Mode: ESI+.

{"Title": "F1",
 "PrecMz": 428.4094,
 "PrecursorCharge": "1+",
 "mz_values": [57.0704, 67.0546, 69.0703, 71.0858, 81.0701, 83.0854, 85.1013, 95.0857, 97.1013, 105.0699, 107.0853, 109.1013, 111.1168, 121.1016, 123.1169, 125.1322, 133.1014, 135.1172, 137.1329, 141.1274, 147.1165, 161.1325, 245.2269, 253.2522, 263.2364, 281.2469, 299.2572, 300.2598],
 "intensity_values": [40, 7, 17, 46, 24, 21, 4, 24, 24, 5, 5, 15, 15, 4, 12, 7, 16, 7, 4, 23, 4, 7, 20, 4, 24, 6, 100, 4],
 "ion": ["C4H9+", "C5H7+", "C5H9+", "C5H11+", "C6H9+", "C6H11+", "C6H13+", "C7H11+", "C7H13+", "C8H9+", "C8H11+", "C8H13+", "C8H15+", "", "C9H15+", "C9H17+", "", "", "", "C9H17O+", "", "C12H17+", "", "C17H33O+", "", "", "C18H35O3+", ""]}
ID: C26H54NO3+; most likely C26H50O3 as [M+NH4]+. No structure assigned. (p = 0.99). Observed at 387 s.

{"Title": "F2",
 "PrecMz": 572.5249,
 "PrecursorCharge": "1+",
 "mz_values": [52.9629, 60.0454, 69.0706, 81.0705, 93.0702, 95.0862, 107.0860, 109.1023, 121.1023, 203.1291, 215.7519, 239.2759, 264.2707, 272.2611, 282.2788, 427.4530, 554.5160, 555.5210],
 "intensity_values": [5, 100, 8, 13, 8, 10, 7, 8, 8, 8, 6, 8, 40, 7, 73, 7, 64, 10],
 "ion": ["", "C2H6NO+", "C5H9+", "C6H9+", "C7H9+", "C7H11+", "C8H11+", "", "", "C10H19O4+", "", "", "", "", "C18H36NO+", "C28H59O2+", "C34H68NO4+ (loss of H2O)", ""]}
ID: C34H70NO5+; most likely C34H69NO5 as [M+H]+. No structure assigned. Class: Sphingolipids. (p = 0.94). Observed at 400 s.

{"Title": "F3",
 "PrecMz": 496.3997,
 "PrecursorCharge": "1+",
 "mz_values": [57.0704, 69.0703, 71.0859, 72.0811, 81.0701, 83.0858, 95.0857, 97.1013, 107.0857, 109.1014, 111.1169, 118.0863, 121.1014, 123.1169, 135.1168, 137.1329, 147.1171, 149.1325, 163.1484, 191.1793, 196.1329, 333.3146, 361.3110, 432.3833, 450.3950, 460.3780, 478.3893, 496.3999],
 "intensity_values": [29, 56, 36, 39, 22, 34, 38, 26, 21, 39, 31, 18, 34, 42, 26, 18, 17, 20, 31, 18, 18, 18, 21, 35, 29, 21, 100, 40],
 "ion": ["C4H9+", "C5H9+", "C5H11+", "C4H10N+", "C6H9+", "C6H11+", "C7H11+", "C7H13+", "C8H11+", "C8H13+", "C8H15+", "C5H12NO2+", "", "C9H15+", "", "C10H17+", "", "C11H17+", "C12H19+", "C14H23+", "C11H18NO2+", "C23H41O+", "C24H41O2+", "C28H50NO2+ (loss of CH2O2 + H2O)", "C28H52NO3+ (loss of CH2O2)", "C29H50NO3+ (loss of 2 H2O)", "C29H52NO4+ (loss of H2O)", "precursor"]}
ID: C29H54NO5+; most likely C29H53NO5 as [M+H]+. No structure assigned. (p = 0.89). Observed at 369 s.

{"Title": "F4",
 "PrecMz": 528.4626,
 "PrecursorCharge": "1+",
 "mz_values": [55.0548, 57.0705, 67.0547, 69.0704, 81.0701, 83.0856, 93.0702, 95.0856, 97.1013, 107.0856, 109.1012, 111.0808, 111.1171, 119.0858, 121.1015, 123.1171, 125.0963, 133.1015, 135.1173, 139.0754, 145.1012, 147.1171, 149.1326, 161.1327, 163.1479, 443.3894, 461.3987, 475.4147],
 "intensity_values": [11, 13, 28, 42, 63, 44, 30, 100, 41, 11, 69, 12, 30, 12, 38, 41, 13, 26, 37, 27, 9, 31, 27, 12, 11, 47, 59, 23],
 "ion": ["C4H7+", "C4H9+", "C5H7+", "C5H9+", "C6H9+", "C6H11+", "C7H9+", "C7H11+", "C7H13+", "C8H11+", "C8H13+", "C7H11O+", "C8H15+", "C9H11+", "", "C9H15+", "C8H13O+", "", "", "C8H11O2+", "", "", "C11H17+", "C12H17+", "C12H19+", "C30H51O2+ (loss of CH11NO3)", "C30H53O3+ (loss of CH9NO2)", "C31H55O3+ (loss of 2 H2O + NH3)"]}
ID: Best ion formula, uncertain: C31H62NO5+. (p = 0.79). Observed at 368 s.

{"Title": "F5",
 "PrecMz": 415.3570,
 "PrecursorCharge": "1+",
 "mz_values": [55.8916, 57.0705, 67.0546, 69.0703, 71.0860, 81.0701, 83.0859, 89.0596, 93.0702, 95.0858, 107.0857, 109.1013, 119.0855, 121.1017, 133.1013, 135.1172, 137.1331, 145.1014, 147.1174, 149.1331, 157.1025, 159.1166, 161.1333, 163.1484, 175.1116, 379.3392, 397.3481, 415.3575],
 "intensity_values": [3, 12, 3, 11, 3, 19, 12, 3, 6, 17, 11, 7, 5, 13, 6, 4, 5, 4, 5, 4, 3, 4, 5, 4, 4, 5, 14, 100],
 "ion": ["", "C4H9+", "C5H7+", "C5H9+", "C5H11+", "C6H9+", "C6H11+", "", "C7H9+", "C7H11+", "C8H11+", "C8H13+", "C9H11+", "", "", "", "C10H17+", "", "", "C11H17+", "", "", "C12H17+", "C12H19+", "C12H15O+", "", "C28H45O+ (loss of H2O)", "precursor"]}
ID: C28H47O2+; most likely C28H46O2 as [M+H]+. No structure assigned. Class: Steroids and steroid derivatives. (p = 0.83). Observed at 367 s.
Ranked candidates for C28H46O2 [M+H]+: 7-Ketocampesterol, CC(C)C(C)CCC(C)C1CCC2C3C(=O)C=C4CC(O)CCC4(C)C3CCC12C, p=0.12; CC(C)C(C)CCC(C)C1CCC2C3C(C=O)=C4CC(O)CCC4(C)C3CCC12C, p=0.10; 5a-Campestan-3,6-dion, CC(C)C(C)CCC(C)C1CCC2C3CC(=O)C4CC(=O)CCC4(C)C3CCC12C, p=0.04; CCC(CCCC1CCC2C3C(=O)C=C4CC(O)CCC4(C)C3CCC12C)C(C)C, p=0.04; CC(CCCC(C)(C)C)C1CCC2C3C(=O)C=C4CC(O)CCC4(C)C3CCC12C, p=0.03; other, p=0.67

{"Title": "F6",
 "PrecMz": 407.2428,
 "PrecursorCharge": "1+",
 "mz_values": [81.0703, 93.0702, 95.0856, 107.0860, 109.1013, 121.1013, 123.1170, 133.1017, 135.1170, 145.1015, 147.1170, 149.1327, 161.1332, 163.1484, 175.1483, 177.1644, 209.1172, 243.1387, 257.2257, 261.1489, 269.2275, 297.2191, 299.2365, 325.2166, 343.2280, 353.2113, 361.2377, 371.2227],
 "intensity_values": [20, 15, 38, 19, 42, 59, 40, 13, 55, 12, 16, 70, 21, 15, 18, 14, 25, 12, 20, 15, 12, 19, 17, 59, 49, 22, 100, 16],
 "ion": ["C6H9+", "C7H9+", "C7H11+", "C8H11+", "C8H13+", "", "C9H15+", "", "", "", "", "C11H17+", "C12H17+", "C12H19+", "C13H19+", "C13H21+", "C12H17O3+", "C16H19O2+", "C19H29+", "C16H21O3+", "C20H29+", "", "C21H31O+", "C22H29O2+ (loss of CH6O4)", "C22H31O3+ (loss of CH2O2 + H2O)", "C23H29O3+ (loss of 3 H2O)", "C22H33O4+ (loss of CH2O2)", "C23H31O4+ (loss of 2 H2O)"]}
ID: C23H35O6+; most likely C23H34O6 as [M+H]+. No structure assigned. (p = 0.90). Observed at 370 s.

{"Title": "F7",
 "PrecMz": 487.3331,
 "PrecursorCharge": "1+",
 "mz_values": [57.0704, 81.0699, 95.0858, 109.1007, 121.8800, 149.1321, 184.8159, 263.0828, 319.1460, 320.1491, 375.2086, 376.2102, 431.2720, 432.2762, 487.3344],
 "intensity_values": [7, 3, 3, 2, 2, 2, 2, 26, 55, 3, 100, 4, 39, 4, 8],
 "ion": ["C4H9+", "", "", "", "", "", "", "C14H16O3P+", "C18H24O3P+", "", "C22H32O3P+", "", "C26H40O3P+ (loss of C4H8)", "", "precursor"]}
ID: C30H48O3P+; most likely C30H47O3P as [M+H]+. No structure assigned. Class: Benzene and substituted derivatives. (p = 0.97). Observed at 371 s.
Ranked candidates for C30H47O3P [M+H]+: CCP(=O)(Oc1ccc(C(C)(C)C)cc1C(C)(C)C)Oc1ccc(C(C)(C)C)cc1C(C)(C)C (in silico), p=0.08; bis(2,4-ditert-butyl-6-methylphenyl) hydrogen phosphite, Cc1cc(C(C)(C)C)cc(C(C)(C)C)c1OP(O)Oc1c(C)cc(C(C)(C)C)cc1C(C)(C)C, p=0.06; bis(2,4-ditert-butylphenyl) ethyl phosphite, CCOP(Oc1ccc(C(C)(C)C)cc1C(C)(C)C)Oc1ccc(C(C)(C)C)cc1C(C)(C)C, p=0.04; bis(2,6-ditert-butyl-4-methylphenyl) hydrogen phosphite, Cc1cc(C(C)(C)C)c(OP(O)Oc2c(C(C)(C)C)cc(C)cc2C(C)(C)C)c(C(C)(C)C)c1, p=0.04; other, p=0.78

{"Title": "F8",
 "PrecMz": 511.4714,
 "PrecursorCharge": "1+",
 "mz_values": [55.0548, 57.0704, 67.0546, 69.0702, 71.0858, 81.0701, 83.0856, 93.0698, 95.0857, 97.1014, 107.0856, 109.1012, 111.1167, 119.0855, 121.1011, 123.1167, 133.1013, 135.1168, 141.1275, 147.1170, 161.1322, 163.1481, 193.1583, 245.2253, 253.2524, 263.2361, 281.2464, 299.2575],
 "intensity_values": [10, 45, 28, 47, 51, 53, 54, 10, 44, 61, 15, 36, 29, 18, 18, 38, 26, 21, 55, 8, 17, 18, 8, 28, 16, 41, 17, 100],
 "ion": ["C4H7+", "C4H9+", "C5H7+", "C5H9+", "C5H11+", "C6H9+", "C6H11+", "C7H9+", "C7H11+", "C7H13+", "C8H11+", "C8H13+", "C8H15+", "C9H11+", "", "C9H15+", "", "", "C9H17O+", "", "C12H17+", "C12H19+", "C13H21O+", "C18H29+", "C17H33O+", "C18H31O+", "C18H33O2+", "C18H35O3+"]}
ID: Best ion formula, uncertain: C32H63O4+. (p = 0.64). Observed at 389 s.

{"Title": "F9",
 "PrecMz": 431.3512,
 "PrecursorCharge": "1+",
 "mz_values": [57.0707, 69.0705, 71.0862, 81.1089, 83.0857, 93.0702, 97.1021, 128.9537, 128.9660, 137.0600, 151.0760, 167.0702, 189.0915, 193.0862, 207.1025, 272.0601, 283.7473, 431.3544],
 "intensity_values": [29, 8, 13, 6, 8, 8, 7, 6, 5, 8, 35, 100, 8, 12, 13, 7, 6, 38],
 "ion": ["C4H9+", "C5H9+", "C5H11+", "", "C6H11+", "C7H9+", "C7H13+", "", "", "C8H9O2+", "C9H11O2+", "C9H11O3+", "C12H13O2+", "C11H13O3+", "C12H15O3+", "", "", "precursor"]}
ID: Best ion formula, uncertain: C28H47O3+. (p = 0.68). Observed at 394 s.

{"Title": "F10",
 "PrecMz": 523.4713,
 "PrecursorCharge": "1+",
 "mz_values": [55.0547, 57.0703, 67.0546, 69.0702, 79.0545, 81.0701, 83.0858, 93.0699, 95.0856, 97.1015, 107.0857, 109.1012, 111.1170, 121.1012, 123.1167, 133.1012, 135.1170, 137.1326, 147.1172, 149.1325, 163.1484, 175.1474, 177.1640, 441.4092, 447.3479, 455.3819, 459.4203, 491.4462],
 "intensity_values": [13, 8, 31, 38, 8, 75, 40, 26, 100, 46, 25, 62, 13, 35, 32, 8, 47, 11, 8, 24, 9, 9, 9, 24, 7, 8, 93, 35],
 "ion": ["C4H7+", "C4H9+", "C5H7+", "C5H9+", "C6H7+", "C6H9+", "C6H11+", "C7H9+", "C7H11+", "C7H13+", "C8H11+", "C8H13+", "C8H15+", "", "C9H15+", "", "", "C10H17+", "", "C11H17+", "C12H19+", "C13H19+", "C13H21+", "C31H53O+ (loss of C2H10O3)", "", "", "C31H55O2+ (loss of C2H8O2)", "C32H59O3+ (loss of CH4O)"]}
ID: The ion is C33H63O4+. (p = 0.94). Observed at 393 s.

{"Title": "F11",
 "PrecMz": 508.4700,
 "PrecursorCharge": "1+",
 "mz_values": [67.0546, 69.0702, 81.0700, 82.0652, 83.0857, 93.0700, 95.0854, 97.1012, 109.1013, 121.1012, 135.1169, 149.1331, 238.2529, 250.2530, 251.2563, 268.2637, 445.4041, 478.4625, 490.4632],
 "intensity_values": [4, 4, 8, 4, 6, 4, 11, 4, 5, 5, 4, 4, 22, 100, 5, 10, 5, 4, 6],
 "ion": ["", "", "C6H9+", "", "C6H11+", "", "C7H11+", "C7H13+", "C8H13+", "", "", "", "C16H32N+", "C17H32N+", "", "C17H34NO+", "C30H53O2+ (loss of C2H9NO)", "", "C32H60NO2+ (loss of H2O)"]}
ID: [M+H]+ of Cer 32:2;O2, C32H61NO3. (p = 0.93). Observed at 385 s.

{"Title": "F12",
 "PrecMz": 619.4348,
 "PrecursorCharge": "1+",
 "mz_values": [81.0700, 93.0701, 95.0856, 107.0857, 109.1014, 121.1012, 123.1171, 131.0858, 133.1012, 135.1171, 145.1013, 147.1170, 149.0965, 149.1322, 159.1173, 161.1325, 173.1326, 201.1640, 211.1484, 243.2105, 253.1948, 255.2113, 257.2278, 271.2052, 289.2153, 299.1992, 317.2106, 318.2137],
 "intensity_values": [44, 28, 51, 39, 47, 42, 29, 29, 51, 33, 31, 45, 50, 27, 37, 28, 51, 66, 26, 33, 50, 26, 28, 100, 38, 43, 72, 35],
 "ion": ["C6H9+", "C7H9+", "C7H11+", "C8H11+", "C8H13+", "", "C9H15+", "C10H11+", "", "", "", "", "C10H13O+", "C11H17+", "", "C12H17+", "C13H17+", "C15H21+", "C16H19+", "C18H27+", "C19H25+", "C19H27+", "C19H29+", "C19H27O+", "C19H29O2+", "C20H27O2+", "C20H29O3+", ""]}
ID: Best ion formula, uncertain: C40H59O5+. (p = 0.74). Observed at 362 s.

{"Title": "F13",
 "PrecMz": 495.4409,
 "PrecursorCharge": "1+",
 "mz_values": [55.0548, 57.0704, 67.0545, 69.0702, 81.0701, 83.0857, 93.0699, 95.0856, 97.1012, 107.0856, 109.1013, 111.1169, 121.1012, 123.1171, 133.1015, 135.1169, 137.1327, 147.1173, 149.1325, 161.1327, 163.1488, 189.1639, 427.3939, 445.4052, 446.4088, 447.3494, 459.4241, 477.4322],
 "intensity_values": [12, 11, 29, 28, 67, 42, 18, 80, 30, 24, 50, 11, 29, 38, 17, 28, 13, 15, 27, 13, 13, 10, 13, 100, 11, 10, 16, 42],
 "ion": ["C4H7+", "C4H9+", "C5H7+", "C5H9+", "C6H9+", "C6H11+", "C7H9+", "C7H11+", "C7H13+", "C8H11+", "C8H13+", "C8H15+", "", "C9H15+", "", "", "C10H17+", "", "C11H17+", "C12H17+", "C12H19+", "C14H21+", "", "", "", "", "", ""]}
ID: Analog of MG 24:1; mass difference +54.0470, +C4H6. That gives C31H58O4 ([M+H]+). The link is tentative. Observed at 363 s.

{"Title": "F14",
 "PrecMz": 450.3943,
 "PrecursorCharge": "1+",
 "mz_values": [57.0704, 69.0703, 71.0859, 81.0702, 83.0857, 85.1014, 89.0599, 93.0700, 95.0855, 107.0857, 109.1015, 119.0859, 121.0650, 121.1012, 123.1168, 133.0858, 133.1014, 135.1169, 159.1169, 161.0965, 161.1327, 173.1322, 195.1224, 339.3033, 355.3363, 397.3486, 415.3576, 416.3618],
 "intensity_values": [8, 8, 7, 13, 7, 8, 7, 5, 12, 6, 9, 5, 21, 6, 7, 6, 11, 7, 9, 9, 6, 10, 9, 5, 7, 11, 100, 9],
 "ion": ["C4H9+", "C5H9+", "C5H11+", "C6H9+", "C6H11+", "C6H13+", "", "C7H9+", "C7H11+", "C8H11+", "C8H13+", "C9H11+", "C8H9O+", "", "C9H15+", "", "", "", "", "C11H13O+", "C12H17+", "C13H17+", "", "C25H39+", "C26H43+ (loss of C2H9NO3)", "C28H45O+ (loss of 2 H2O + NH3)", "C28H47O2+ (loss of H2O + NH3)", ""]}
ID: C28H52NO3+; most likely C28H48O3 as [M+NH4]+. No structure assigned. (p = 0.97). Observed at 361 s.

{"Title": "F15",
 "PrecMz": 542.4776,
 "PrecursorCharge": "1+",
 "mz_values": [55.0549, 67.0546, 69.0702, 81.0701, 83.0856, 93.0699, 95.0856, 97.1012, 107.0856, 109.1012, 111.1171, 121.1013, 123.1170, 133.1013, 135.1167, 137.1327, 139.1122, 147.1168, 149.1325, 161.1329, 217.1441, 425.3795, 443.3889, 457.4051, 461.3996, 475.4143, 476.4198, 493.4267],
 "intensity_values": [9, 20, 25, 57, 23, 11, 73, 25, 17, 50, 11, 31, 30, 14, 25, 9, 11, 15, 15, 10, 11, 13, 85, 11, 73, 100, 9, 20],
 "ion": ["C4H7+", "C5H7+", "C5H9+", "C6H9+", "C6H11+", "C7H9+", "C7H11+", "C7H13+", "C8H11+", "C8H13+", "C8H15+", "", "C9H15+", "", "", "C10H17+", "C9H15O+", "", "C11H17+", "C12H17+", "C11H21O4+", "C30H49O+", "C30H51O2+ (loss of C2H13NO3)", "C31H53O2+ (loss of CH11NO3)", "C30H53O3+ (loss of C2H11NO2)", "C31H55O3+ (loss of CH9NO2)", "", "C31H57O4+ (loss of CH7NO)"]}
ID: Best ion formula, uncertain: C32H64NO5+. (p = 0.53). Observed at 388 s.

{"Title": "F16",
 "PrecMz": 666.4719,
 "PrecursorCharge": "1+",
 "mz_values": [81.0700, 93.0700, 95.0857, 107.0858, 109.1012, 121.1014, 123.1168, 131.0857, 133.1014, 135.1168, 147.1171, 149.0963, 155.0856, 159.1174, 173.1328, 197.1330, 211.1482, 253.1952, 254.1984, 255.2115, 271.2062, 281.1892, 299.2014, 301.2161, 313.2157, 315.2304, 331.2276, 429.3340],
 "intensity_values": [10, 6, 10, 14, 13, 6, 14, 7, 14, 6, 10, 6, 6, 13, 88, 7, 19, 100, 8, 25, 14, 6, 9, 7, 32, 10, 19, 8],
 "ion": ["C6H9+", "C7H9+", "C7H11+", "C8H11+", "C8H13+", "", "C9H15+", "C10H11+", "", "", "", "C10H13O+", "C12H11+", "", "C13H17+", "C15H17+", "C16H19+", "C19H25+", "", "C19H27+", "C19H27O+", "C20H25O+", "C20H27O2+", "C20H29O2+", "C21H29O2+", "C21H31O2+", "C21H31O3+", ""]}
ID: C41H64NO6+; most likely C41H60O6 as [M+NH4]+. No structure assigned. Class: Prenol lipids. (p = 0.97). Observed at 362 s.

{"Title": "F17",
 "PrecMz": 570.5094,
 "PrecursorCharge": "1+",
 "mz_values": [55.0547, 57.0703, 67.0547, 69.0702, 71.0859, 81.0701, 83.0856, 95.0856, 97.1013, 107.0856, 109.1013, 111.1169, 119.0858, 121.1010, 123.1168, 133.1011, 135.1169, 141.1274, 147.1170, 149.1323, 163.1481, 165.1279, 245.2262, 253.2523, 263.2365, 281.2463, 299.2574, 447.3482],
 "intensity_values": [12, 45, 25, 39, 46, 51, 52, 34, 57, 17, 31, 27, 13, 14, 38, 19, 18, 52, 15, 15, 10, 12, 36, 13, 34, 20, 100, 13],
 "ion": ["C4H7+", "C4H9+", "C5H7+", "C5H9+", "C5H11+", "C6H9+", "C6H11+", "C7H11+", "C7H13+", "C8H11+", "C8H13+", "C8H15+", "C9H11+", "", "C9H15+", "", "", "C9H17O+", "", "C11H17+", "C12H19+", "C11H17O+", "C18H29+", "C17H33O+", "C18H31O+", "C18H33O2+", "C18H35O3+", ""]}
ID: C34H68NO5+; most likely C34H64O5 as [M+NH4]+. No structure assigned. Class: Glycerolipids. (p = 0.95). Observed at 388 s.

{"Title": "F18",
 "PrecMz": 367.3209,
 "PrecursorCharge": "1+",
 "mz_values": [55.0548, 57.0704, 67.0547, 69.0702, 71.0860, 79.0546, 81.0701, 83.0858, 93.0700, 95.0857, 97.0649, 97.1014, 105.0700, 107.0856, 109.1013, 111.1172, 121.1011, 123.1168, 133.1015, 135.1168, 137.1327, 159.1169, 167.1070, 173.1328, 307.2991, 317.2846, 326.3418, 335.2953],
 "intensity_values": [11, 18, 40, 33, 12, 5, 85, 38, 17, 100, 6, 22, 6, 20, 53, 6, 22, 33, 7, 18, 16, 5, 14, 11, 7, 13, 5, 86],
 "ion": ["C4H7+", "C4H9+", "C5H7+", "C5H9+", "C5H11+", "C6H7+", "C6H9+", "C6H11+", "C7H9+", "C7H11+", "C6H9O+", "C7H13+", "C8H9+", "C8H11+", "C8H13+", "C8H15+", "", "C9H15+", "", "", "C10H17+", "", "C10H15O2+", "C13H17+", "C21H39O+ (loss of C2H4O2)", "C22H37O+ (loss of CH6O2)", "", "C22H39O2+ (loss of CH4O)"]}
ID: The ion is C23H43O3+. (p = 0.99). Observed at 360 s.

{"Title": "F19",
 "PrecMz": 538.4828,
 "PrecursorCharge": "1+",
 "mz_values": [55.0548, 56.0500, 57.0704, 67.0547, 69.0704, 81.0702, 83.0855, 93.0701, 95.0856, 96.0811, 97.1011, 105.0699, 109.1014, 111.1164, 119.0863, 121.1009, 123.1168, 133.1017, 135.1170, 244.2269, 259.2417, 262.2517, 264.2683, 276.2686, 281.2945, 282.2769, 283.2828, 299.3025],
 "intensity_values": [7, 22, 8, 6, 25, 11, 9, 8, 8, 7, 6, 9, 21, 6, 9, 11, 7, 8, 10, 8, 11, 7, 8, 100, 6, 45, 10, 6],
 "ion": ["C4H7+", "C3H6N+", "C4H9+", "C5H7+", "C5H9+", "C6H9+", "C6H11+", "C7H9+", "C7H11+", "C6H10N+", "C7H13+", "C8H9+", "C8H13+", "C8H15+", "C9H11+", "", "C9H15+", "", "", "C14H30NO2+", "C19H31+", "C18H32N+", "C18H34N+", "C19H34N+", "", "", "", ""]}
ID: The ion is C33H64NO4+. (p = 1.00). Observed at 385 s.

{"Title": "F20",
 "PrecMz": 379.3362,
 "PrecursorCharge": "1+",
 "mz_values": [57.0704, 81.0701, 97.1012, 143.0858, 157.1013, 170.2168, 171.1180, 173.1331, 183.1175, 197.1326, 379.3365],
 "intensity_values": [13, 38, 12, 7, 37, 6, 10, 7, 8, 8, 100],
 "ion": ["C4H9+", "C6H9+", "C7H13+", "C11H11+", "C12H13+", "", "", "C13H17+", "C14H15+", "C15H17+", "precursor"]}
ID: The ion is C28H43+. Class: Steroids and steroid derivatives. (p = 0.92). Observed at 395 s.

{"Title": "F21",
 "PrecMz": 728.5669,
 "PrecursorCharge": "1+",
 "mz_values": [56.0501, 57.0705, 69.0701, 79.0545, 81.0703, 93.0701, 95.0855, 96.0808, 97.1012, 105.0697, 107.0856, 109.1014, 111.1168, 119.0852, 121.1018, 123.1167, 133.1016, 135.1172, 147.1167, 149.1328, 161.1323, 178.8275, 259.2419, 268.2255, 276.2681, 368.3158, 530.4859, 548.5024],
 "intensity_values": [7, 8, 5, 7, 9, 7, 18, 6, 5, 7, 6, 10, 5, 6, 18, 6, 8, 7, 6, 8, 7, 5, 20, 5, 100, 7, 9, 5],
 "ion": ["C3H6N+", "C4H9+", "C5H9+", "C6H7+", "C6H9+", "C7H9+", "C7H11+", "C6H10N+", "C7H13+", "C8H9+", "C8H11+", "C8H13+", "C8H15+", "C9H11+", "", "C9H15+", "", "", "", "C11H17+", "C12H17+", "", "C19H31+", "", "C19H34N+", "C22H42NO3+", "", "C35H66NO3+"]}
ID: [M+H]+ of HexCer 35:2;O3, C41H77NO9. (p = 0.92). Observed at 381 s.

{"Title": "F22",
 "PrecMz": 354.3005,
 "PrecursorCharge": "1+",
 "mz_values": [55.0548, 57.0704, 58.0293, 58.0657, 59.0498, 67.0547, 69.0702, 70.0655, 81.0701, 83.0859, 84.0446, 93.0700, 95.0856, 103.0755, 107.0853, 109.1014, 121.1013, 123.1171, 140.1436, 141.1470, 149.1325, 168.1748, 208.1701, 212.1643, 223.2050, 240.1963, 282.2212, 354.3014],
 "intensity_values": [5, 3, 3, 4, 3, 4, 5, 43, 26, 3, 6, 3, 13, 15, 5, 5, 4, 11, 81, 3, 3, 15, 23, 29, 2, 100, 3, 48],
 "ion": ["C4H7+", "", "", "C3H8N+", "", "C5H7+", "C5H9+", "C4H8N+", "C6H9+", "", "C4H6NO+", "", "C7H11+", "C5H11O2+", "C8H11+", "C8H13+", "", "C9H15+", "C9H18N+", "", "", "C11H22N+", "C13H22NO+", "C12H22NO2+", "", "C14H26NO2+", "", "precursor"]}
ID: Best ion formula, uncertain: C21H40NO3+. (p = 0.84). Observed at 372 s.

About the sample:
Source given for the study: environmental samples
Mass spectrometer: Q Exactive
Preparation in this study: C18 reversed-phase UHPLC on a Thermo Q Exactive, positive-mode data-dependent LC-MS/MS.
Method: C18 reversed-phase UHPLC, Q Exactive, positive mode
Study: EMP 500 Metabolomics
